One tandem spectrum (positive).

{"SpectrumId": 1, "Pepmass": 1081.3400, "PrecursorCharge": "1+", "peakList": [[309.097,999,"C15H17O7+"],[303.050,320,"C15H11O7+"],[147.044,292,"C9H7O2+"],[310.100,165],[291.086,80,"C15H15O6+"],[304.054,78],[471.149,77,"C21H27O12+"],[455.161,75],[145.052,70],[163.061,41,"C6H11O5+"],[148.050,40],[85.029,35],[293.102,35],[419.134,30],[147.068,27],[165.054,26],[129.056,24],[611.133,22],[456.166,17],[617.207,17],[273.086,16],[127.039,15],[472.155,14],[305.054,13],[273.102,13],[311.098,11],[611.156,11]]}
Call: The ion is C49H61O27+. Class: Flavonoids. It comes off at 3.4 min.

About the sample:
Organism or sample type: Camellia sinensis
Material: green tea
Dataset: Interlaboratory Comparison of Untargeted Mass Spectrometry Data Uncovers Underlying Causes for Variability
